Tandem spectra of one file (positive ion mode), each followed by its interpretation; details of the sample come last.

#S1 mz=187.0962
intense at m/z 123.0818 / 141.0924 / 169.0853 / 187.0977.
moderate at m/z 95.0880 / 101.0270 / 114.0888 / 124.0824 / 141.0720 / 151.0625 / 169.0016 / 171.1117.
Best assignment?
Ion C9H15O4+, likely [M+H]+ of C9H14O4; structure open. Observed at 2.4 min.
Ranked candidates for C9H14O4 [M+H]+: 0.06 2-[1-(1-carboxyethyl)cyclopropyl]propanoic acid, CC(C(=O)O)C1(C(C)C(=O)O)CC1; 0.05 2-butylidene-3-methylbutanedioic acid, CCCC=C(C(=O)O)C(C)C(=O)O (in silico); 0.89 none of these
Peak formulas, by exact mass: 187.0977 precursor; 169.0853 C9H13O3+ (loss of H2O); 141.0924 C8H13O2+ (loss of CH2O2); 123.0818 C8H11O+ (loss of CH2O2 + H2O)

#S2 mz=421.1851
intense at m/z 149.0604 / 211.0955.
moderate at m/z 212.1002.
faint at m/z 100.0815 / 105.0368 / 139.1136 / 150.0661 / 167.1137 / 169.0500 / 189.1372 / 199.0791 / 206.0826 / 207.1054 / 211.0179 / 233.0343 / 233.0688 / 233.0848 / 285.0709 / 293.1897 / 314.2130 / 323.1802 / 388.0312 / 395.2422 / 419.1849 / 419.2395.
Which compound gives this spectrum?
Ion formula C22H29O8+; adduct and structure open. Observed at 3.3 min.
Peak formulas, by exact mass: 211.0955 C11H15O4+; 149.0604 C9H9O2+

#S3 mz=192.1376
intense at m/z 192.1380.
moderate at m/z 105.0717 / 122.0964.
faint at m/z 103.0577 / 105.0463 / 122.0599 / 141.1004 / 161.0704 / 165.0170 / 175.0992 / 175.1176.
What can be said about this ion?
Ion C12H18NO+, likely [M+H]+ of C12H17NO; structure open. Observed at 3.8 min.
Ranked candidates for C12H17NO [M+H]+: 0.12 N-Phenethylisobutyramide, CC(C)C(=O)NCCc1ccccc1; 0.05 C4 0 N-Acyl 2-phenylethylamine, CCCC(=O)NCCc1ccccc1; 0.83 none of these
Peak formulas, by exact mass: 192.1380 precursor; 122.0964 C8H12N+ (loss of C4H6O); 122.0599 C7H8NO+ (loss of C5H10); 105.0717 C8H9+ (loss of C4H9NO)

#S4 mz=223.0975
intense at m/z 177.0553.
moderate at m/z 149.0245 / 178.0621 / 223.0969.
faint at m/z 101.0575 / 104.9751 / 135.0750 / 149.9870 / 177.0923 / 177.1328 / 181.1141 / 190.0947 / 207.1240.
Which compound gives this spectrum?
C12H14O4, seen as [M+H]+; assigned to Diethyl phthalate, CCOC(=O)c1ccccc1C(=O)OCC. Observed at 4.7 min.
Ranked candidates for C12H14O4 [M+H]+: 0.94 Diethyl phthalate, CCOC(=O)c1ccccc1C(=O)OCC; 0.06 none of these
Peak formulas, by exact mass: 223.0969 precursor; 177.0553 C10H9O3+ (loss of C2H6O); 149.0245 C8H5O3+ (loss of C4H10O)

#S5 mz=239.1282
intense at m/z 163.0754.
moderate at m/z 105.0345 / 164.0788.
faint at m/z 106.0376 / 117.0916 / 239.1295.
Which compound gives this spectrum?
Ion C13H19O4+, likely [M+H]+ of C13H18O4; structure open. Likely class: Benzene and substituted derivatives. Observed at 4.0 min.
Ranked candidates for C13H18O4 [M+H]+: 0.30 1-(2-hydroxypropoxy)propan-2-yl benzoate, CC(O)COCC(C)OC(=O)c1ccccc1; 0.12 3-(3-hydroxypropoxy)propyl benzoate, O=C(OCCCOCCCO)c1ccccc1; 0.06 2-(2-hydroxypropoxy)propyl benzoate, CC(O)COC(C)COC(=O)c1ccccc1; 0.06 1-(1-hydroxypropan-2-yloxy)propan-2-yl benzoate, CC(CO)OCC(C)OC(=O)c1ccccc1; 0.03 2-(1-hydroxypropan-2-yloxy)propyl benzoate, CC(CO)OC(C)COC(=O)c1ccccc1; 0.43 none of these
Peak formulas, by exact mass: 239.1295 precursor; 163.0754 C10H11O2+ (loss of C3H8O2); 105.0345 C7H5O+

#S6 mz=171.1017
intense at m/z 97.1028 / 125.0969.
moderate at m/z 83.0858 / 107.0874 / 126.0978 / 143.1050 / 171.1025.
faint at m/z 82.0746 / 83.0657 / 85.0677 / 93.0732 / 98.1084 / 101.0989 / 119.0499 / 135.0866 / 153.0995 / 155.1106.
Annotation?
Ion formula C9H15O3+; adduct and structure open. Observed at 3.1 min.
Peak formulas, by exact mass: 171.1025 precursor; 143.1050 C8H15O2+ (loss of CO); 125.0969 C8H13O+ (loss of CH2O2); 107.0874 C8H11+ (loss of CH2O2 + H2O); 97.1028 C7H13+ (loss of C2H2O3); 83.0858 C6H11+ (loss of C3H4O3)

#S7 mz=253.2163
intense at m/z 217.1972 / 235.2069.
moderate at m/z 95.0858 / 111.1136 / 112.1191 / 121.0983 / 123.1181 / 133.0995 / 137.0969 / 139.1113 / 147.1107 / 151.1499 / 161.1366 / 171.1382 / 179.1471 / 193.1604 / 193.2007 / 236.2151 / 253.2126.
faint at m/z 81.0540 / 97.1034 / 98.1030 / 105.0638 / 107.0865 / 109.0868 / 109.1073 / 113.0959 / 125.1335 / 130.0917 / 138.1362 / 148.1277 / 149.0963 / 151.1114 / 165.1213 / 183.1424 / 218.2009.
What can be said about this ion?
Ion formula C16H29O2+; adduct and structure open. Observed at 5.6 min.
Peak formulas, by exact mass: 235.2069 C16H27O+ (loss of H2O); 217.1972 C16H25+ (loss of 2 H2O); 193.1604 C13H21O+ (loss of C3H8O); 171.1382 C10H19O2+ (loss of C6H10); 151.1499 C11H19+; 151.1114 C10H15O+; 139.1113 C9H15O+; 137.0969 C9H13O+; 133.0995 C10H13+; 125.1335 C9H17+; 123.1181 C9H15+; 113.0959 C7H13O+; 107.0865 C8H11+; 95.0858 C7H11+

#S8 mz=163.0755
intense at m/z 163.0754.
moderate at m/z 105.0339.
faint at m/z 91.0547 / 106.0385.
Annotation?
Ion formula C10H11O2+; adduct and structure open. Possibly formed in the source. Observed at 4.0 min.
Peak formulas, by exact mass: 163.0754 precursor; 105.0339 C7H5O+ (loss of C3H6O)

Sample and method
Sample origin: Homo sapiens
MS platform: maXis
Preparation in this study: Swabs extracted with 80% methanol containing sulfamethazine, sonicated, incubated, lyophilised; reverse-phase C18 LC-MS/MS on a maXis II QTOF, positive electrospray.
Material: skin swab
Clinical group: deceased
Extract: 80% methanol
Method: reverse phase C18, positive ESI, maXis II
Treatment: decomposition of donor body outdoors
Project: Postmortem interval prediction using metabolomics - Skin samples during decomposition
